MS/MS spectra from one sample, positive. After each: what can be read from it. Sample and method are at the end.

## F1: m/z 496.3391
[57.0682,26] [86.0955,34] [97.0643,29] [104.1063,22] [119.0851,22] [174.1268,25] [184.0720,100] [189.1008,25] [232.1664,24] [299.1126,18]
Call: [M+H]+ of LPC 16:0, C24H50NO7P (rule-based lipid annotation). Retention 148 s.
Peak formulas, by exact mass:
m/z 86.0955 C5H12N+
m/z 97.0643 C6H9O+
m/z 104.1063 C5H14NO+
m/z 119.0851 C9H11+
m/z 174.1268 C12H16N+
m/z 184.0720 C5H15NO4P+

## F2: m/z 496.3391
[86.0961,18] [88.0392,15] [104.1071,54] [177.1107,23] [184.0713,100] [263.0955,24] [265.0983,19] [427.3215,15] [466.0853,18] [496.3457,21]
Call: Lipid: LPC 16:0 (C24H50NO7P, [M+H]+). Retention 149 s.
Peak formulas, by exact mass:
m/z 86.0961 C5H12N+
m/z 88.0392 C3H6NO2+
m/z 104.1071 C5H14NO+
m/z 184.0713 C9H12O4+•
m/z 265.0983 C14H18O3P+

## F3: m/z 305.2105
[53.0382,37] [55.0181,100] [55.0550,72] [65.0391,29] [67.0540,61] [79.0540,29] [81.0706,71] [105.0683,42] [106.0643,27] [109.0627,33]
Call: Composition C19H29O3+; not identified further. Retention 204 s.
Peak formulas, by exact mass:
m/z 53.0382 C4H5+
m/z 55.0181 C3H3O+
m/z 55.0550 C4H7+
m/z 65.0391 C5H5+
m/z 67.0540 C5H7+
m/z 79.0540 C6H7+

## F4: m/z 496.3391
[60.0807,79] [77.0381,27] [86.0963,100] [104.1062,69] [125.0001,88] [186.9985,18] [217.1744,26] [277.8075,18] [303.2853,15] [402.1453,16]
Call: Composition C24H51NO7P+; not identified further. Class: Glycerophospholipids. Retention 148 s.
Peak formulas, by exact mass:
m/z 60.0807 C3H10N+
m/z 77.0381 C6H5+
m/z 86.0963 C5H12N+
m/z 104.1062 C5H14NO+
m/z 125.0001 C2H6O4P+
m/z 186.9985 C3H8O7P+

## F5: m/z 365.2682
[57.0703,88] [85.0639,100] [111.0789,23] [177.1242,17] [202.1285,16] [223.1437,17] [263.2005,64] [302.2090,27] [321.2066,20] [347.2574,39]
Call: Composition C22H37O4+; not identified further. Retention 193 s.
Peak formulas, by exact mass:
m/z 57.0703 C4H9+
m/z 85.0639 C5H9O+
m/z 263.2005 C17H27O2+
m/z 321.2066 C19H29O4+ (loss of C3H8)
m/z 347.2574 C22H35O3+ (loss of H2O)

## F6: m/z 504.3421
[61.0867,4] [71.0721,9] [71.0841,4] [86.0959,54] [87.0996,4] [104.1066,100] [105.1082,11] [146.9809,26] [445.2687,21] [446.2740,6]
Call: Composition C24H52NNaO6P+; not identified further. Retention 174 s.
Peak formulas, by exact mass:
m/z 86.0959 C5H12N+
m/z 104.1066 C5H14NO+
m/z 146.9809 C2H5NaO4P+
m/z 445.2687 C21H43NaO6P+ (loss of C3H9N)

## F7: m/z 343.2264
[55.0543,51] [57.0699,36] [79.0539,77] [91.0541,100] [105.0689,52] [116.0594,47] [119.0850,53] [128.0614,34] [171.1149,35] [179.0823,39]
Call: Composition C22H31O3+; not identified further. Retention 196 s.
Peak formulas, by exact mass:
m/z 55.0543 C4H7+
m/z 57.0699 C4H9+
m/z 79.0539 C6H7+
m/z 91.0541 C7H7+
m/z 105.0689 C8H9+
m/z 119.0850 C9H11+
m/z 128.0614 C10H8+•

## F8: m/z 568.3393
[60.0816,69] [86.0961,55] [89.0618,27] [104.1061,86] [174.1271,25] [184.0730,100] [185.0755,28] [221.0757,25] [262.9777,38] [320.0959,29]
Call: lysophosphatidylcholine; LPC 22:6; C30H50NO7P; [M+H]+. Retention 147 s.
Peak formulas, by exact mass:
m/z 86.0961 C5H12N+
m/z 104.1061 C5H14NO+
m/z 174.1271 C12H16N+
m/z 184.0730 C5H15NO4P+

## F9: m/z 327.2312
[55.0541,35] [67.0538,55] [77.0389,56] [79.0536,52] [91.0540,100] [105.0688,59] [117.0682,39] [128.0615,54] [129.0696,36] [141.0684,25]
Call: Composition C22H31O2+; not identified further. Retention 169 s.
Peak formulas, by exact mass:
m/z 55.0541 C4H7+
m/z 67.0538 C5H7+
m/z 77.0389 C6H5+
m/z 79.0536 C6H7+
m/z 91.0540 C7H7+
m/z 105.0688 C8H9+
m/z 128.0615 C10H8+•
m/z 129.0696 C10H9+
m/z 141.0684 C11H9+

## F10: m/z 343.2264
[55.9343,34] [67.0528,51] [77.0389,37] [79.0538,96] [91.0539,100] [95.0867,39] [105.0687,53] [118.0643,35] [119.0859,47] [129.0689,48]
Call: Composition C22H31O3+; not identified further. Retention 205 s.
Peak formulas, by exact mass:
m/z 77.0389 C6H5+
m/z 79.0538 C6H7+
m/z 91.0539 C7H7+
m/z 105.0687 C8H9+
m/z 119.0859 C9H11+
m/z 129.0689 C10H9+

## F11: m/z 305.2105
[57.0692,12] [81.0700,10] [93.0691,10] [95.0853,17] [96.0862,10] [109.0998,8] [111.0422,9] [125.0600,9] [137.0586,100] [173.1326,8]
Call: Composition C19H29O3+; not identified further. Retention 208 s.
Peak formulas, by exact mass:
m/z 57.0692 C4H9+
m/z 81.0700 C6H9+
m/z 93.0691 C7H9+
m/z 95.0853 C7H11+
m/z 125.0600 C7H9O2+
m/z 137.0586 C8H9O2+
m/z 173.1326 C13H17+

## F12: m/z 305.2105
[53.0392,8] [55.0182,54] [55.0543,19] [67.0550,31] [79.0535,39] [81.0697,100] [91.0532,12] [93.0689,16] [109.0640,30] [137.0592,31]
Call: Composition C19H29O3+; not identified further. Retention 207 s.
Peak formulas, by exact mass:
m/z 53.0392 C4H5+
m/z 55.0182 C3H3O+
m/z 55.0543 C4H7+
m/z 67.0550 C5H7+
m/z 79.0535 C6H7+
m/z 81.0697 C6H9+
m/z 91.0532 C7H7+
m/z 93.0689 C7H9+
m/z 109.0640 C7H9O+
m/z 137.0592 C8H9O2+

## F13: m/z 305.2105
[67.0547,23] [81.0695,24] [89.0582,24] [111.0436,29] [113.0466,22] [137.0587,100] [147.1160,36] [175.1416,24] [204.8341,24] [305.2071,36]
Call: Composition C19H29O3+; not identified further. Retention 204 s.
Peak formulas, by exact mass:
m/z 67.0547 C5H7+
m/z 81.0695 C6H9+
m/z 111.0436 C6H7O2+
m/z 137.0587 C8H9O2+
m/z 147.1160 C11H15+
m/z 305.2071 C19H29O3+ (precursor)

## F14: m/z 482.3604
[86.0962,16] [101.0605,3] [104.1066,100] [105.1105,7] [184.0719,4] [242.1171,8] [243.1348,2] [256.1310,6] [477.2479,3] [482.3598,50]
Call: Level 3: C24H52NO6P | [M+H]+ | LPC O-16:0 or isomer. Class: ether lysophosphatidylcholine. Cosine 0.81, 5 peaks. Retention 183 s.
Peak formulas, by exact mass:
m/z 86.0962 C5H12N+
m/z 104.1066 C5H14NO+
m/z 184.0719 C5H15NO4P+
m/z 482.3598 C24H53NO6P+ (precursor)

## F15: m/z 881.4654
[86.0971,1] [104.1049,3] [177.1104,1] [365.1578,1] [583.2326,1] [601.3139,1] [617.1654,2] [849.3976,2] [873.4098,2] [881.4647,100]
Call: Unassigned. Retention 165 s.

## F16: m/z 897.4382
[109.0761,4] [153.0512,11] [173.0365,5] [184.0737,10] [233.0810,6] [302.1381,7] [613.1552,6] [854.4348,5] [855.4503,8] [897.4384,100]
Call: No confident match or formula. Retention 162 s.

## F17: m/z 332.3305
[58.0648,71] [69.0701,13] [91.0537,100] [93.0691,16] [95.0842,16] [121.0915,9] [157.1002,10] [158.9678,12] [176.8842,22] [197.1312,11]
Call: Composition C23H42N+; not identified further. Class: Benzene and substituted derivatives. Retention 201 s.
Peak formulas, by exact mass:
m/z 58.0648 C3H8N+
m/z 69.0701 C5H9+
m/z 91.0537 C7H7+
m/z 93.0691 C7H9+
m/z 95.0842 C7H11+

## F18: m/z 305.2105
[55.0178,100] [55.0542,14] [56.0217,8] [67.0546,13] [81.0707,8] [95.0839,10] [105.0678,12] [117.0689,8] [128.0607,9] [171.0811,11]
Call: Composition C19H29O3+; not identified further. Retention 207 s.
Peak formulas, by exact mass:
m/z 55.0178 C3H3O+
m/z 55.0542 C4H7+
m/z 67.0546 C5H7+
m/z 117.0689 C9H9+

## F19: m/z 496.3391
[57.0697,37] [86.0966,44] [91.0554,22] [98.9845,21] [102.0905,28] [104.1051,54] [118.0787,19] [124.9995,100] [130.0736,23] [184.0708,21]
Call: Composition C24H51NO7P+; not identified further. Class: Glycerophospholipids. Retention 149 s.
Peak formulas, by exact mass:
m/z 57.0697 C4H9+
m/z 86.0966 C5H12N+
m/z 98.9845 H4O4P+
m/z 102.0905 C5H12NO+
m/z 124.9995 C2H6O4P+

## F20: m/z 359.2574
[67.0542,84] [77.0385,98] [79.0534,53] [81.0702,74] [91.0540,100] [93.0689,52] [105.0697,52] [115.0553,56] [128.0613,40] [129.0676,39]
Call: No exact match. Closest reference: Mibolerone, CC1CC2=CC(=O)CCC2C2CCC3(C)C(CCC3(C)O)C12 ([M+H]+ 303.2319), shifted by +56.0262 (+C3H4O). So [M+H]+ of C23H34O3. The scaffold is a hypothesis. Retention 176 s.
Peak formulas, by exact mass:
m/z 67.0542 C5H7+
m/z 77.0385 C6H5+
m/z 79.0534 C6H7+
m/z 81.0702 C6H9+
m/z 91.0540 C7H7+
m/z 93.0689 C7H9+
m/z 105.0697 C8H9+
m/z 128.0613 C10H8+•

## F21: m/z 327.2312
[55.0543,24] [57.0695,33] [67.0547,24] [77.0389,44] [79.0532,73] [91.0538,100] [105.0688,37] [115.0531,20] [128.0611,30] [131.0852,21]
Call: C22H31O2+; most likely C22H30O2 as [M+H]+. No structure assigned. Retention 158 s.
Peak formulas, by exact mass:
m/z 55.0543 C4H7+
m/z 57.0695 C4H9+
m/z 67.0547 C5H7+
m/z 77.0389 C6H5+
m/z 79.0532 C6H7+
m/z 91.0538 C7H7+
m/z 105.0688 C8H9+
m/z 115.0531 C9H7+
m/z 128.0611 C10H8+•
m/z 131.0852 C10H11+

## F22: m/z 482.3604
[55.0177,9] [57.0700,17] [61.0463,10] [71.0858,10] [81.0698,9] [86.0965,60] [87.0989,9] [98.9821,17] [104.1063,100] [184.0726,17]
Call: Tentative: LPC O-16:0 (C24H52NO6P, [M+H]+). The spectrum gives chain length, not branching or attachment site. Class: ether lysophosphatidylcholine. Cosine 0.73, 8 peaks. Retention 192 s.
Peak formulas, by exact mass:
m/z 57.0700 C4H9+
m/z 71.0858 C5H11+
m/z 86.0965 C5H12N+
m/z 104.1063 C5H14NO+
m/z 184.0726 C5H15NO4P+

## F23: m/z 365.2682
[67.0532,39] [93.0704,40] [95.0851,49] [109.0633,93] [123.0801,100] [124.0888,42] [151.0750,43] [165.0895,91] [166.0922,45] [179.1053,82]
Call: Composition C22H37O4+; not identified further. Retention 202 s.
Possible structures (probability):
misoprostol, CCCCC(C)(O)CC=CC1C(O)CC(=O)C1CCCCCCC(=O)OC as [M+H-H2O]+, p=0.24
CCCCCCC#CC1C(O)CC(=O)C1CCCCCCC(=O)OCC as [M+H]+, p=0.05
something else, p=0.71
Peak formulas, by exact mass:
m/z 67.0532 C5H7+
m/z 93.0704 C7H9+
m/z 95.0851 C7H11+
m/z 123.0801 C8H11O+
m/z 151.0750 C9H11O2+
m/z 165.0895 C10H13O2+
m/z 179.1053 C11H15O2+

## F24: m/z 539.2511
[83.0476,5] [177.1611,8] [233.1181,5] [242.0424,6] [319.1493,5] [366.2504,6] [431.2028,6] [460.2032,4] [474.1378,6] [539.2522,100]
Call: Unassigned. Retention 196 s.

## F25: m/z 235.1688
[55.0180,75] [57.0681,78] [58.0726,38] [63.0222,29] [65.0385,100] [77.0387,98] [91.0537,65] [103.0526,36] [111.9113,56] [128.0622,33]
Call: Composition C15H23O2+; not identified further. Retention 175 s.
Possible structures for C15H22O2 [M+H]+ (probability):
3,5-Di-tert-butylsalicylaldehyde, CC(C)(C)c1cc(C=O)c(O)c(C(C)(C)C)c1, p=0.11
Deca-4,6-diyn-1-yl 3-methylbutanoate, CCCC#CC#CCCCOC(=O)CC(C)C, p=0.06
3,5-Ditert-butyl-4-hydroxybenzaldehyde, CC(C)(C)c1cc(C=O)cc(C(C)(C)C)c1O, p=0.06
something else, p=0.77
Peak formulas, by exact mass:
m/z 55.0180 C3H3O+
m/z 63.0222 C5H3+
m/z 65.0385 C5H5+
m/z 77.0387 C6H5+
m/z 91.0537 C7H7+
m/z 128.0622 C10H8+•

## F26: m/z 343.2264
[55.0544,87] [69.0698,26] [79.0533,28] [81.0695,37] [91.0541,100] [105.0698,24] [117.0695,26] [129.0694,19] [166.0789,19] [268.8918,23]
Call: Composition C22H31O3+; not identified further. Retention 206 s.
Peak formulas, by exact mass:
m/z 55.0544 C4H7+
m/z 69.0698 C5H9+
m/z 79.0533 C6H7+
m/z 81.0695 C6H9+
m/z 91.0541 C7H7+
m/z 105.0698 C8H9+
m/z 117.0695 C9H9+
m/z 129.0694 C10H9+

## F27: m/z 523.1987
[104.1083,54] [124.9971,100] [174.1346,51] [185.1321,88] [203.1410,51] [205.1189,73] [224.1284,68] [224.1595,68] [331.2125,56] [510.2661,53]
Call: Unassigned. Retention 185 s.

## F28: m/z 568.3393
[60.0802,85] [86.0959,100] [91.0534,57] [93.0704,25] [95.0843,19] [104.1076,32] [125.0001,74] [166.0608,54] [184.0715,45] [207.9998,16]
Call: Level 3: LPC 22:6 | C30H50NO7P | [M+H]+. Retention 146 s.
Peak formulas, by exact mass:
m/z 60.0802 C3H10N+
m/z 86.0959 C5H12N+
m/z 91.0534 C7H7+
m/z 93.0704 C7H9+
m/z 95.0843 C7H11+
m/z 125.0001 C2H6O4P+
m/z 166.0608 C9H10O3+•
m/z 184.0715 C9H12O4+•
m/z 207.9998 C5H7NO6P+

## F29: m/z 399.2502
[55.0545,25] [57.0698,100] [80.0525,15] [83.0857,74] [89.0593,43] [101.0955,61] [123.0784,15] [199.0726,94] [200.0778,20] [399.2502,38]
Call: C18H39O7P, [M+H]+: Tri(butoxyethyl)phosphate or an isomer (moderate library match). CCCCOCCOP(=O)(OCCOCCCC)OCCOCCCC. Belongs to Organic acids and derivatives > Organic phosphoric acids and derivatives. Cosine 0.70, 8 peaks. Retention 207 s.
Peak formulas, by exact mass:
m/z 55.0545 C4H7+
m/z 57.0698 C4H9+
m/z 83.0857 C6H11+
m/z 89.0593 C4H9O2+
m/z 101.0955 C6H13O+
m/z 199.0726 C6H16O5P+
m/z 399.2502 C18H40O7P+ (precursor)

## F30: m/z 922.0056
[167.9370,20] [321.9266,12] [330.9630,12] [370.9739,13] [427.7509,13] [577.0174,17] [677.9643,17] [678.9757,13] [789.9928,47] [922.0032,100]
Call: Unassigned. Retention 152 s.

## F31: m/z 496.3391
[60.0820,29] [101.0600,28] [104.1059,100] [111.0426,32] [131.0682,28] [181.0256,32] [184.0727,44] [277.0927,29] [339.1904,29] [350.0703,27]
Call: LPC 16:0, C24H50NO7P, [M+H]+; lysophosphatidylcholine by its class-specific fragments. The spectrum gives chain length, not branching or attachment site. Retention 149 s.
Peak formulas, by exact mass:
m/z 101.0600 C5H9O2+
m/z 104.1059 C5H14NO+
m/z 181.0256 C5H10O5P+
m/z 184.0727 C5H15NO4P+
m/z 339.1904 C15H32O6P+

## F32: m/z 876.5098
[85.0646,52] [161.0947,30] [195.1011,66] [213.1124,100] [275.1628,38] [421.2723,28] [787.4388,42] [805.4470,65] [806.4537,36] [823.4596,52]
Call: C47H74NO14+; most likely C47H70O14 as [M+NH4]+. No structure assigned. Retention 161 s.
Possible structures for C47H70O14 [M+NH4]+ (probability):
pectenotoxin 2, CC1=CC(C)CC2(C)CCC(O2)C23CCC(C)(CC(O2)C2OC(C)(CC2=O)C(O)C2CCC4(CCCC(O4)C(C)C(=O)OC4CC(C5(O)OCCC(C)C5O)OC4C=C1)O2)O3, p=0.24
CC1=CC(C)CC2(C)CCC(O2)C23CCC(C)(CC(O2)C2OC(C)(CC2=O)C2OC4(CCCC(O4)C(C)C(=O)OC4CC(C5(O)OCCC(C)C5O)OC4C=C1)CCC2O)O3, p=0.12
CC1=CC(C)CC2(C)CCC(O2)C23CCC(C)(CC(O2)C2OC(C)(CC2=O)C2OC4(CCCC(O4)C(C)C(=O)OC4C(C=C1)OC(C1(O)CC(C)CCO1)C4O)CCC2O)O3, p=0.05
something else, p=0.59
Peak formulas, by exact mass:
m/z 85.0646 C5H9O+
m/z 161.0947 C11H13O+
m/z 195.1011 C11H15O3+
m/z 213.1124 C11H17O4+
m/z 275.1628 C17H23O3+
m/z 421.2723 C28H37O3+
m/z 787.4388 C47H63O10+ (loss of H11NO4)
m/z 805.4470 C47H65O11+ (loss of H9NO3)
m/z 806.4537 C47H66O11+•
m/z 823.4596 C47H67O12+ (loss of 2 H2O + NH3)

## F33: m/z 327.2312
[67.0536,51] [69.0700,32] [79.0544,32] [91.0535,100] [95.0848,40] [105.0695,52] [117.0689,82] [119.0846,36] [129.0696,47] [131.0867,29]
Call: Best ion formula, uncertain: C22H31O2+. Retention 169 s.
Peak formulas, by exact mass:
m/z 67.0536 C5H7+
m/z 69.0700 C5H9+
m/z 79.0544 C6H7+
m/z 91.0535 C7H7+
m/z 95.0848 C7H11+
m/z 105.0695 C8H9+
m/z 117.0689 C9H9+
m/z 119.0846 C9H11+
m/z 129.0696 C10H9+

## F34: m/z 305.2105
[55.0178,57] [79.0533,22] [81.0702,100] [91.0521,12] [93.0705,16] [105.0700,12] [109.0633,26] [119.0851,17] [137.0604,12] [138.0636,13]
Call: Composition C19H29O3+; not identified further. Retention 208 s.
Peak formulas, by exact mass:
m/z 55.0178 C3H3O+
m/z 79.0533 C6H7+
m/z 81.0702 C6H9+
m/z 105.0700 C8H9+
m/z 119.0851 C9H11+

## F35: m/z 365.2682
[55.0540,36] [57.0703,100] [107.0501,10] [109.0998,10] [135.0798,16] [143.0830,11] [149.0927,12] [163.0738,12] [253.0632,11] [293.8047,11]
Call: Composition C22H37O4+; not identified further. Retention 193 s.
Peak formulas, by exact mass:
m/z 55.0540 C4H7+
m/z 57.0703 C4H9+
m/z 109.0998 C8H13+
m/z 135.0798 C9H11O+
m/z 163.0738 C10H11O2+

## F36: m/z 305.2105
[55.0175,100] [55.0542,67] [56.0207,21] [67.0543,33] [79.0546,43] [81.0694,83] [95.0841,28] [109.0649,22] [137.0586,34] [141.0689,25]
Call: Composition C19H29O3+; not identified further. Retention 204 s.
Peak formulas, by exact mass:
m/z 55.0175 C3H3O+
m/z 55.0542 C4H7+
m/z 67.0543 C5H7+
m/z 79.0546 C6H7+
m/z 81.0694 C6H9+
m/z 109.0649 C7H9O+
m/z 137.0586 C8H9O2+
m/z 141.0689 C11H9+

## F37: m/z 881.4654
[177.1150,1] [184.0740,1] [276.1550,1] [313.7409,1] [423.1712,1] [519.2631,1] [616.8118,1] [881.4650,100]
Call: No annotation. Retention 163 s.

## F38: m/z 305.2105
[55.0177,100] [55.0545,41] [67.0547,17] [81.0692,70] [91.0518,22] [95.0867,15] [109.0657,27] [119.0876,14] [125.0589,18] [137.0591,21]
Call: Composition C19H29O3+; not identified further. Retention 204 s.
Peak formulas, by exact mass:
m/z 55.0177 C3H3O+
m/z 55.0545 C4H7+
m/z 67.0547 C5H7+
m/z 81.0692 C6H9+
m/z 125.0589 C7H9O2+
m/z 137.0591 C8H9O2+

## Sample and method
Source: Tunicata
Mass spectrometer: 6545 Q-TOF LC/MS
Preparation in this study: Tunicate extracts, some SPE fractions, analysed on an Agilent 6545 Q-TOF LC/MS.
Method: Agilent 6545 Q-TOF LC/MS
Material: tunicate
Study: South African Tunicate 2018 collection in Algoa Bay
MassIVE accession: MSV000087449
